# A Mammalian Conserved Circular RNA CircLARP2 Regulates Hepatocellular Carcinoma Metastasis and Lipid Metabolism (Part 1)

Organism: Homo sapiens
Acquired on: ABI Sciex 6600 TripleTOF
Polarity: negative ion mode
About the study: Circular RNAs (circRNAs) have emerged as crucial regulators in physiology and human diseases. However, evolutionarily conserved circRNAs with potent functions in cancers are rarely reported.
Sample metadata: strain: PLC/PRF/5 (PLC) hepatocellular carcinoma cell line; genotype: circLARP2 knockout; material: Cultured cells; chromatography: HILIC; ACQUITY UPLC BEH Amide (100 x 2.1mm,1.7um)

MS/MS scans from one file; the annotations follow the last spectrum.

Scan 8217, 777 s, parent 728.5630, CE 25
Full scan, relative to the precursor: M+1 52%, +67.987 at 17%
(281.2496,100.0) [C18H33O2-]; (309.2807,19.5) [C20H37O2-]; (446.3024,3.0); (464.3163,8.8) [C23H47NO6P-]; (728.5632,18.5) [precursor]
Scan 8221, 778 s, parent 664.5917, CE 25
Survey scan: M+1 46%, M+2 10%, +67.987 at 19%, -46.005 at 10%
(138.1621,6.4); (210.7514,5.7); (301.9523,10.3); (362.3442,11.3) [C24H44NO-]; (390.3748,12.2) [C26H48NO-]; (417.7440,5.7); (570.5621,6.6) [C39H72NO-]; (588.5844,7.1); (618.5848,100.0) [C40H76NO3-]; (631.9593,6.3)
Scan 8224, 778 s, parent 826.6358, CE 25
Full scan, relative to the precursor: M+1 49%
(78.9581,2.5); (168.0433,5.8) [C4H11NO4P-]; (224.0700,3.2); (253.2182,25.4) [C16H29O2-]; (255.2340,8.9) [C16H31O2-]; (281.2495,74.4) [C18H33O2-]; (283.2653,32.1) [C18H35O2-]; (307.2662,4.5); (309.2812,6.7) [C20H37O2-]; (335.2973,100.0) [C22H39O2-];
(336.2981,2.2); (337.3127,35.9) [C22H41O2-]; (363.3281,14.7) [C24H43O2-]; (365.3463,8.4); (508.3422,5.2) [C25H51NO7P-]; (826.6378,33.9) [precursor]
Scan 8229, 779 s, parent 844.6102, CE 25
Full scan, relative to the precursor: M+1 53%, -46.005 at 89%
(78.9582,29.0); (89.0237,15.8); (101.0237,8.2) [C4H5O3-]; (113.0238,7.6) [C5H5O3-]; (119.0343,8.6); (143.0339,4.7); (152.9955,69.3) [C3H6O5P-]; (155.8028,4.8); (168.0428,4.7) [C4H11NO4P-]; (179.0558,5.8) [C6H11O6-];
(253.2182,19.2) [C16H29O2-]; (279.2343,17.2) [C18H31O2-]; (281.2490,37.9) [C18H33O2-]; (283.2663,13.5); (301.9036,11.2); (307.2653,38.9) [C20H35O2-]; (309.2805,9.7) [C20H37O2-]; (335.2973,88.5) [C22H39O2-]; (337.3133,8.0); (339.3284,72.8) [C22H43O2-];
(367.3594,41.9) [C24H47O2-]; (389.2114,5.9) [C19H34O6P-]; (417.2439,8.4) [C28H33O3-]; (419.2562,11.9); (422.4000,26.0); (466.3328,7.6) [C23H49NO6P-]; (475.3214,43.8) [C25H48O6P-]; (493.3321,16.7) [C25H50O7P-]; (494.3604,7.7); (503.3544,20.7);
(521.3651,8.4); (757.5787,100.0) [C43H82O8P-]; (757.7252,7.9); (784.6260,76.1); (798.6620,7.6); (844.6078,25.4) [precursor]
Scan 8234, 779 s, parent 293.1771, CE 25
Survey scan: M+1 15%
(103.8472,6.4); (220.1472,17.4) [C14H20O2-•]; (221.1548,72.7) [C14H21O2-]; (236.1056,100.0) [C13H16O4-•]; (293.1792,22.5) [precursor]
Scan 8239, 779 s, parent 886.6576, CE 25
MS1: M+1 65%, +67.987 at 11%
(112.9854,2.2); (168.0430,5.1) [C4H11NO4P-]; (224.0693,3.4); (253.2179,27.1) [C16H29O2-]; (255.2329,8.5) [C16H31O2-]; (279.2345,4.1) [C18H31O2-]; (281.2496,70.6) [C18H33O2-]; (283.2656,34.4) [C18H35O2-]; (301.9505,2.1); (307.2655,5.2) [C20H35O2-];
(309.2800,6.1) [C20H37O2-]; (335.2970,100.0) [C22H39O2-]; (337.3126,32.3) [C22H41O2-]; (363.3284,12.6) [C24H43O2-]; (365.3420,10.2); (508.3437,4.4) [C25H51NO7P-]; (562.3909,2.7); (826.6368,77.6) [C47H89NO8P-]
Scan 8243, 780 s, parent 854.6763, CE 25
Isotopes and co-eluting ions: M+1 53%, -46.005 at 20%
(87.9345,4.3); (89.0236,64.1); (101.0238,49.2) [C4H5O3-]; (113.0237,29.0); (119.0342,48.1); (131.0348,4.5) [C5H7O4-]; (143.0347,9.8) [C6H7O4-]; (161.0455,8.9) [C6H9O5-]; (179.0561,17.8) [C6H11O6-]; (181.9828,4.1);
(217.1237,5.3) [C14H17O2-]; (280.2360,5.2); (281.2490,10.0) [C18H33O2-]; (282.2524,7.9); (365.3448,12.9); (386.1927,3.6); (390.3768,8.6); (646.5093,3.1); (646.6161,97.8) [C42H80NO3-]; (808.6697,100.0) [C48H90NO8-]
Scan 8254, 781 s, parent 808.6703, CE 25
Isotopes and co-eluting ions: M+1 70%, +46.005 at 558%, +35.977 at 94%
(83.0126,3.1); (85.0287,6.1); (87.0079,2.7); (89.0236,76.4); (99.0076,2.2); (101.0237,62.6); (113.0238,35.9); (119.0344,49.0) [C4H7O4-]; (131.0345,6.2) [C5H7O4-]; (143.0345,8.6) [C6H7O4-];
(149.0452,3.2); (161.0452,10.0) [C6H9O5-]; (179.0562,13.6) [C6H11O6-]; (237.2227,5.3) [C16H29O-]; (263.2392,5.3) [C18H31O-]; (305.2500,4.0); (347.3336,4.6) [C24H43O-]; (364.3603,5.5) [C24H46NO-]; (365.3444,12.0) [C24H45O2-]; (390.3763,17.5) [C26H48NO-];
(406.3686,3.8); (598.5975,6.0); (616.6063,4.4) [C41H78NO2-]; (628.6053,3.7); (646.6169,100.0) [C42H80NO3-]; (808.6704,44.4) [precursor]
Scan 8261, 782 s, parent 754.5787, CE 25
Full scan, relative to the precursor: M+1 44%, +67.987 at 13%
(279.2343,4.9) [C18H31O2-]; (307.2653,100.0) [C20H35O2-]; (309.2815,2.4); (335.2969,16.6) [C22H39O2-]; (446.3047,2.6); (464.3164,9.7) [C23H47NO6P-]; (754.5789,17.1) [precursor]
Scan 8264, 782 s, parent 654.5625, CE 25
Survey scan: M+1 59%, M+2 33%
(110.9778,57.4); (126.0325,46.0) [C3H9ClNO2-]; (339.3279,100.0) [C22H43O2-]; (649.8621,56.8)
Scan 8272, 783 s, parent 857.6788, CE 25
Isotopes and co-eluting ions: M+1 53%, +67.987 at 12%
(78.9582,6.3); (168.0430,18.6) [C4H11NO4P-]; (797.6573,100.0) [C46H90N2O6P-]
Scan 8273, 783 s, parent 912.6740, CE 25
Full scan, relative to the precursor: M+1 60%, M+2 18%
(96.9596,3.4); (102.9560,20.4); (112.9849,10.4); (165.1639,3.2); (168.0430,4.8) [C4H11NO4P-]; (224.0694,6.0) [C7H15NO5P-]; (253.2185,13.7) [C16H29O2-]; (255.2343,6.7) [C16H31O2-]; (266.2145,3.1); (279.2341,100.0) [C18H31O2-];
(281.2495,91.2) [C18H33O2-]; (307.2653,8.1) [C20H35O2-]; (309.2816,10.7) [C20H37O2-]; (335.2978,26.9); (337.3130,5.8) [C22H41O2-]; (361.3105,5.8); (363.3282,51.0) [C24H43O2-]; (365.3428,37.0) [C24H45O2-]; (391.3592,5.3) [C26H47O2-]; (590.4195,3.6);
(614.7990,3.9); (852.6534,87.3) [C49H91NO8P-]

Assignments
8217 (728.5630): Ion C41H79NO7P-, likely [M-H]- of C41H80NO7P; structure open.
8221 (664.5917): Composition C41H78NO5-; not identified further.
8224 (826.6358): Composition C47H89NO8P-; not identified further. Estimated probability 1.00.
8229 (844.6102): PS 40:1, C46H88NO10P, [M-H]-; phosphatidylserine by its class-specific fragments.
8234 (293.1771): Ion C17H25O4-, likely [M-H]- of C17H26O4; structure open.
Chance of each structure for C17H26O4 [M-H]-: CC(C)(C)C1=CC(O)(CCC(=O)O)C=C(C(C)(C)C)C1=O, p=0.18 | CCOC(=O)C1=CC(O)(C(C)(C)C)C(=O)C(C(C)(C)C)=C1, p=0.04 | (3,5-ditert-butyl-4-hydroxyphenyl) 3-hydroxypropanoate, CC(C)(C)c1cc(OC(=O)CCO)cc(C(C)(C)C)c1O, p=0.04 | not listed, p=0.74
8239 (886.6576): Fragments are those of a phosphatidylcholine. Mass fits PC 40:2, C48H92NO8P, as [M+HCOO]-.
8243 (854.6763): Composition C49H92NO10-; not identified further. Estimated probability 1.00.
8254 (808.6703): [M-H]- of HexCer 42:2;O2, C48H91NO8. Estimated probability 0.92.
8261 (754.5787): Composition C43H81NO7P-; not identified further.
8264 (654.5625): [M+Cl]- of Cer 40:2;O2, C40H77NO3. This ion alone may not settle the call.
8272 (857.6788): [M+HCOO]- of SM 42:2;O2, C47H93N2O6P (rule-based lipid annotation).
8273 (912.6740): PC 42:3, C50H94NO8P, [M+HCOO]-; phosphatidylcholine by its class-specific fragments.
